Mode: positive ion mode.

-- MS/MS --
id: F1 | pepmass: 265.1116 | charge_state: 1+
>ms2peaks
[61.040,62]
[81.045,124] C4H5N2+
[85.029,54]
[90.055,157]
[98.976,77]
[104.107,85]
[108.996,57]
[122.071,999] C6H8N3+
[123.075,57]
[132.077,552]
[133.081,31]
[134.033,78]
[136.006,40]
[136.931,59]
[144.048,245] C6H10NOS+
[154.942,76]
[158.997,34]
[166.002,88]
[172.952,36]
[181.979,38]
[184.013,81]
[200.128,43]
[206.023,207]
[210.948,44]
[245.968,96]
[246.134,46]
[252.918,41]
[265.109,34]
Call: Ion formula C12H17N4OS+; adduct and structure open. Confidence 0.99. Retention 0.3 min.

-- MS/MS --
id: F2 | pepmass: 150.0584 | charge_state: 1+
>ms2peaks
[56.050,337] C3H6N+ (loss of C2H6O2S)
[61.011,174] C2H5S+ (loss of C3H7NO2)
[68.983,55]
[82.014,76]
[84.045,999] C4H6NO+ (loss of CH6OS)
[85.029,36]
[85.048,176]
[86.993,36]
[87.027,36]
[100.025,40]
[102.055,295] C4H8NO2+ (loss of CH4S)
[103.060,31]
[104.053,242] C4H10NS+ (loss of CH2O2)
[110.009,59]
[126.022,34]
[128.019,118]
[130.050,173]
[131.053,59]
[133.032,160] C5H9O2S+ (loss of NH3)
[148.060,40]
[150.057,35]
Call: Ion formula C5H12NO2S+; adduct and structure open. Likely class: Carboxylic acids and derivatives. Confidence 1.00. Retention 0.3 min.

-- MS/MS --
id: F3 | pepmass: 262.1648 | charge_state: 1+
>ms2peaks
[56.965,31]
[59.050,57] C3H7O+
[60.082,111] C3H10N+
[81.034,41] C5H5O+
[84.081,33]
[85.029,999] C4H5O2+
[86.032,41]
[86.097,45] C5H12N+
[90.055,105] C3H8NO2+
[98.985,141]
[109.029,42] C6H5O2+
[127.039,35]
[132.077,393]
[144.102,42] C7H14NO2+
[145.050,62] C6H9O4+
[163.968,33]
[164.930,69]
[181.979,135]
[199.990,41]
[200.128,43] C10H18NO3+ (loss of C2H6O2)
[238.935,53]
[246.133,49] C11H20NO5+ (loss of CH4)
[262.165,357] precursor
Call: [M+H]+ of CAR 5:0;O, C12H23NO5 (rule-based lipid annotation). Retention 0.4 min.

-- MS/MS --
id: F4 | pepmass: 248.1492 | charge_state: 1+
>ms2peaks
[60.081,106] C3H10N+
[85.029,999] C4H5O2+
[86.032,43]
[87.045,31]
[98.985,36]
[103.039,123] C4H7O3+
[118.086,623] C5H12NO2+
[132.077,38]
[136.062,98] C4H10NO4+
[189.076,77] C8H13O5+ (loss of C3H9N)
[206.953,60]
[224.963,114]
[248.149,595] precursor
Call: Level 3: CAR 4:0;O | C11H21NO5 | [M+H]+. Retention 0.5 min.

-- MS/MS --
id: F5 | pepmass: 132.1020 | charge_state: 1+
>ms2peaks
[74.024,37]
[86.097,176] C5H12N+ (loss of CH2O2)
[87.056,45]
[90.055,999] C3H8NO2+ (loss of C3H6)
[122.019,33]
Call: C6H14NO2+; most likely C6H13NO2 as [M+H]+. No structure assigned. Likely class: Carboxylic acids and derivatives. Confidence 0.99. Retention 0.6 min.
Possible structures for C6H13NO2 [M+H]+ (probability): 2-(propan-2-ylamino)propanoic acid, CC(C)NC(C)C(=O)O 0.06; Leucine, CC(C)CC(N)C(=O)O 0.05; not listed 0.89

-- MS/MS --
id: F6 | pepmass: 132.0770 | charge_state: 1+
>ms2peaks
[74.024,33]
[84.045,56]
[86.097,226]
[87.056,48] C3H7N2O+ (loss of CH3NO)
[89.940,44]
[90.055,999] C3H8NO2+ (loss of CH2N2)
[91.059,38]
[99.004,35]
[122.019,55]
[132.077,561] precursor
Call: Ion formula C4H10N3O2+; adduct and structure open. Likely class: Carboxylic acids and derivatives. Possibly formed in the source. Confidence 0.99. Retention 0.6 min.

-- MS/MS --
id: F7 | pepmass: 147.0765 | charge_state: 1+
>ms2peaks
[60.082,31]
[72.081,47] C4H10N+ (loss of CHNO3)
[84.045,999] C4H6NO+ (loss of CH5NO2)
[84.081,193]
[85.048,43]
[87.044,51] C4H7O2+ (loss of CH4N2O)
[91.055,34]
[102.055,159] C4H8NO2+ (loss of CH3NO)
[118.065,46]
[122.019,91]
[124.015,45]
[130.050,367] C5H8NO3+ (loss of NH3)
[130.086,48]
Call: Glutamine, NC(=O)CCC(N)C(=O)O; C5H10N2O3, [M+H]+. No standard was run. Likely class: Carboxylic acids and derivatives. Confidence 0.91. Retention 0.6 min.
Possible structures for C5H10N2O3 [M+H]+ (probability): Glutamine, NC(=O)CCC(N)C(=O)O 0.91; not listed 0.09

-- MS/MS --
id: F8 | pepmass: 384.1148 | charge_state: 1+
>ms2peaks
[57.071,34]
[60.056,31]
[70.066,38]
[81.070,109]
[86.097,96]
[91.054,30]
[95.086,102]
[97.065,79]
[104.107,170]
[105.070,31]
[109.065,92]
[125.000,43]
[136.062,206]
[148.061,41] C5H10NO4+
[161.132,35]
[162.077,319]
[184.073,184]
[188.056,125]
[192.051,140] C6H10NO6+
[234.062,119] C8H12NO7+
[252.072,999]
[253.074,53]
[367.334,30]
[384.115,313] precursor
Call: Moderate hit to S-N6-succinyladenosine, O=C(O)CC(Nc1ncnc2c1ncn2C1OC(CO)C(O)C1O)C(=O)O; C14H17N5O8 as [M+H]+. The formula is firmer than the structure. Retention 0.7 min.

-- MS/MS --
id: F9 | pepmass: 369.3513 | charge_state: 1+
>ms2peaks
[55.055,137] C4H7+
[57.071,115] C4H9+
[67.055,198] C5H7+
[69.070,236] C5H9+
[71.086,135] C5H11+
[73.047,47]
[79.055,138] C6H7+
[81.070,522] C6H9+
[83.086,224] C6H11+
[91.054,41] C7H7+
[93.070,235] C7H9+
[95.086,429] C7H11+
[97.101,128] C7H13+
[105.070,262] C8H9+
[107.086,214] C8H11+
[109.101,358] C8H13+
[110.071,46]
[111.117,56] C8H15+
[119.086,207] C9H11+
[121.101,172] C9H13+
[123.117,176] C9H15+
[133.101,166] C10H13+
[135.117,337] C10H15+
[147.117,502] C11H15+
[149.133,190] C11H17+
[159.116,41] C12H15+
[161.133,389] C12H17+
[162.135,46]
[175.148,179] C13H19+
[201.163,50] C15H21+
[203.179,44] C15H23+
[215.179,104]
[229.195,43] C17H25+
[233.226,96]
[257.227,42] C19H29+
[369.351,999] precursor
Call: Ion formula C27H45+; adduct and structure open. Likely class: Steroids and steroid derivatives. Confidence 1.00. Retention 0.7 min.

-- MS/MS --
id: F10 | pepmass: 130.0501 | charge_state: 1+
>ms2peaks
[71.930,42]
[72.938,32]
[78.998,112]
[84.045,372] C4H6NO+ (loss of CH2O2)
[84.081,63]
[86.097,158]
[87.056,38]
[89.940,86]
[90.055,999]
[97.008,138]
[107.951,46]
[113.964,52]
[120.024,46]
[122.019,68]
[130.050,86] precursor
Call: Ion formula C5H8NO3+; adduct and structure open. Confidence 0.94. Retention 0.8 min.
Possible structures for C5H7NO3 [M+H]+ (probability): Pyroglutamic acid, O=C1CCC(C(=O)O)N1 0.13; not listed 0.87

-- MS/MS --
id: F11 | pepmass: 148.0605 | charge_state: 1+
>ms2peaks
[56.050,52] C3H6N+ (loss of C2H4O4)
[84.045,999] C4H6NO+ (loss of CH2O2 + H2O)
[84.081,122]
[85.048,60]
[91.055,31]
[102.055,161] C4H8NO2+ (loss of CH2O2)
[121.029,41]
[124.015,44]
[130.050,377] C5H8NO3+ (loss of H2O)
[148.060,31] precursor
Call: [M+H]+ of glutamic acid (C5H9NO4); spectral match. NC(CCC(=O)O)C(=O)O. Compound class: Organic acids and derivatives > Carboxylic acids and derivatives. Retention 0.8 min.

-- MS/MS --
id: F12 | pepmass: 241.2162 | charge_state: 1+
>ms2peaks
[55.055,602] C4H7+
[55.935,183]
[56.966,244]
[57.034,224] C3H5O+
[57.071,708] C4H9+
[58.066,214]
[67.055,722] C5H7+
[69.034,230] C4H5O+
[69.070,749] C5H9+
[71.050,122] C4H7O+
[72.938,257]
[79.055,275] C6H7+
[81.070,999] C6H9+
[83.086,406] C6H11+
[84.081,203]
[84.960,446]
[85.102,243] C6H13+
[91.055,126] C7H7+
[93.070,360] C7H9+
[95.086,849] C7H11+
[97.065,209] C6H9O+
[97.102,283] C7H13+
[98.985,294]
[107.086,248] C8H11+
[109.101,430] C8H13+
[121.101,250] C9H13+
[123.117,255] C9H15+
[135.117,201]
[149.133,230]
[154.942,232]
[170.914,363]
[181.979,371]
[188.925,235]
[193.930,297]
[194.943,174]
[241.217,581] precursor
Call: Level 4: C15H29O2+. Retention 0.8 min.

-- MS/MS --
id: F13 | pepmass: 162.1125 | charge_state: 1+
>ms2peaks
[55.935,16]
[56.943,15]
[56.966,15]
[57.034,14] C3H5O+
[60.081,267] C3H10N+
[72.938,20]
[78.950,18]
[79.949,18]
[80.946,140]
[84.960,226]
[85.029,129] C4H5O2+ (loss of C3H11NO)
[91.055,24] C7H7+ (loss of H9NO3)
[93.070,17]
[98.956,45]
[101.060,16] C5H9O2+ (loss of C2H7NO)
[102.092,97] C5H12NO+ (loss of C2H4O2)
[103.039,340] C4H7O3+ (loss of C3H9N)
[105.070,19]
[113.964,14]
[114.956,42]
[115.964,19]
[116.965,39]
[116.974,32]
[117.980,24]
[118.967,16]
[128.951,31]
[132.969,15]
[137.987,28]
[138.034,27]
[138.986,18]
[139.029,16]
[139.982,220]
[140.030,43]
[141.025,15]
[160.133,28]
[162.112,999] precursor
Call: Ion formula C7H16NO3+; adduct and structure open. Confidence 1.00. Retention 0.8 min.

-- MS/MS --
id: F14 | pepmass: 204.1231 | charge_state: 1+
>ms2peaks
[56.965,38]
[60.081,129] C3H10N+
[84.081,31]
[84.960,35]
[85.029,999] C4H5O2+
[86.032,45]
[112.112,66] C7H14N+ (loss of C2H4O4)
[118.065,178] C8H8N+ (loss of CH10O4)
[128.951,33]
[129.139,59]
[132.081,53] C9H10N+ (loss of H8O4)
[144.081,104]
[144.101,36]
[145.049,103] C6H9O4+ (loss of C3H9N)
[146.060,480]
[159.092,49]
[163.969,36]
[170.060,38]
[181.979,135]
[188.071,580]
[189.074,55]
[199.990,68]
[204.123,321] precursor
Call: Ion formula C9H18NO4+; adduct and structure open. Confidence 0.99. Retention 0.8 min.

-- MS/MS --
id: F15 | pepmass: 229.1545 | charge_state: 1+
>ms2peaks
[55.055,33] C4H7+
[55.935,24]
[56.966,21]
[57.071,36] C4H9+
[58.066,65] C3H8N+
[60.081,71] C3H10N+
[67.055,39] C5H7+
[69.070,50] C5H9+
[70.066,300] C4H8N+
[71.050,22] C4H7O+
[79.055,28] C6H7+
[81.070,42] C6H9+
[83.086,37] C6H11+
[84.960,49]
[86.097,35] C5H12N+
[93.070,24] C7H9+
[95.086,49] C7H11+
[107.086,19] C8H11+
[109.101,36] C8H13+
[112.051,23]
[113.964,26]
[114.055,35] C5H8NO2+
[116.071,27] C5H10NO2+
[124.075,32] C7H10NO+
[128.951,30]
[136.931,20]
[142.086,255] C7H12NO2+ (loss of C4H9NO)
[150.103,75]
[154.942,24]
[182.908,25]
[187.997,36]
[196.108,126]
[200.918,37]
[206.963,38]
[207.962,33]
[229.154,999] precursor
Call: Ion formula C11H21N2O3+; adduct and structure open. Confidence 0.99. Retention 0.8 min.
Possible structures for C11H20N2O3 [M]+ (probability): Tmap, CC(C(=O)N1CCCC1C(=O)[O-])[N+](C)(C)C 0.30; not listed 0.70

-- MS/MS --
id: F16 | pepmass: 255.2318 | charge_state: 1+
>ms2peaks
[55.055,747] C4H7+
[55.935,230]
[56.966,179]
[57.071,969] C4H9+
[67.055,559] C5H7+
[69.070,999] C5H9+
[71.050,168] C4H7O+
[71.086,480] C5H11+
[79.055,279] C6H7+
[81.070,828] C6H9+
[83.086,759] C6H11+
[84.960,683]
[85.102,203] C6H13+
[88.076,260]
[93.070,423] C7H9+
[95.086,889] C7H11+
[97.065,242] C6H9O+
[97.102,583] C7H13+
[107.086,260] C8H11+
[109.101,486] C8H13+
[111.117,167] C8H15+
[121.101,300] C9H13+
[135.117,278] C10H15+
[140.068,270]
[149.133,163]
[158.928,175]
[183.912,165]
[195.138,186]
[200.918,221]
[213.922,433]
[219.211,340] C16H27+ (loss of 2 H2O)
[230.910,163]
[232.927,170]
[236.939,208]
[237.221,263] C16H29O+ (loss of H2O)
[255.232,235] precursor
Call: Ion formula C16H31O2+; adduct and structure open. Confidence 1.00. Retention 0.9 min.

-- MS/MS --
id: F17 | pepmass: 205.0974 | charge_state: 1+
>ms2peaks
[55.935,67]
[56.966,56]
[60.081,77]
[67.055,48]
[81.070,60]
[84.045,40]
[84.960,66]
[85.029,792]
[91.055,79] C7H7+
[93.070,44]
[95.086,48]
[105.070,53]
[107.086,38]
[112.112,95]
[116.053,49]
[117.070,45] C9H9+ (loss of C2H4N2O2)
[118.065,300] C8H8N+ (loss of C3H5NO2)
[121.101,42]
[126.055,50]
[128.951,54]
[129.139,64]
[132.081,96] C9H10N+ (loss of C2H3NO2)
[144.081,172] C10H10N+ (loss of CH3NO2)
[145.050,70]
[146.060,886] C9H8NO+ (loss of C2H5NO)
[147.064,83]
[149.023,41]
[159.092,93] C10H11N2+ (loss of CH2O2)
[163.941,53]
[170.060,61] C11H8NO+ (loss of H2O + NH3)
[181.979,108]
[188.071,999] C11H10NO2+ (loss of NH3)
[189.075,120]
[194.943,49]
[199.990,58]
[205.098,37] precursor
Call: Tentative: Tryptophan (C11H12N2O2, [M+H]+), NC(Cc1c[nH]c2ccccc12)C(=O)O, or a close isomer. The spectrum does not separate it from O=C(O)CNCc1c[nH]c2ccccc12. Retention 1.0 min.

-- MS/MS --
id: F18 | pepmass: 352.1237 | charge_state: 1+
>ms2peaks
[56.966,64]
[60.045,273] C2H6NO+
[68.050,67] C4H6N+
[70.066,67]
[81.034,76] C5H5O+
[84.045,193] C4H6NO+
[84.960,73]
[85.029,172] C4H5O2+
[95.050,74] C6H7O+
[97.029,87] C5H5O2+
[98.061,62] C5H8NO+
[103.040,63] C4H7O3+
[110.060,71] C6H8NO+
[112.040,230] C5H6NO2+
[120.045,64] C7H6NO+
[121.029,651] C7H5O2+
[122.061,69] C7H8NO+
[123.044,89] C7H7O2+
[130.050,76] C5H8NO3+
[134.060,58]
[150.055,183] C8H8NO2+
[151.039,253] C8H7O3+
[167.034,267] C8H7O4+
[178.050,105] C9H8NO3+
[179.034,228] C9H7O4+
[196.061,187]
[197.044,313]
[214.071,71] C9H12NO5+
[232.083,94] C9H14NO6+
[238.071,60] C11H12NO5+
[256.083,62] C11H14NO6+ (loss of C2H8O4)
[274.092,999] C11H16NO7+ (loss of C2H6O3)
[298.854,72]
[316.101,73]
[334.114,255] C13H20NO9+ (loss of H2O)
[335.119,65]
Call: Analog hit: Aceneuramic acid | CC(=O)NC(C(O)CC(=O)C(=O)O)C(O)C(O)C(O)CO | [M+H]+ | delta +42.0106 | +C2H2O. (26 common, 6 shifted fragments) Formula C13H21NO10, [M+H]+. Treat the relationship as a lead only. Retention 1.2 min.

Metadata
Species: Mus musculus
Acquired on: Q Exactive
Preparation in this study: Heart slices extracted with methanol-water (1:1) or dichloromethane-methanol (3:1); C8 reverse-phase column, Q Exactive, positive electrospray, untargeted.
This injection: extract: methanol-water (1:1); material: heart slices; latitude and longitude as deposited: 35.19 N, 97.44 W; method: C8 column, positive mode, Q Exactive
Dataset: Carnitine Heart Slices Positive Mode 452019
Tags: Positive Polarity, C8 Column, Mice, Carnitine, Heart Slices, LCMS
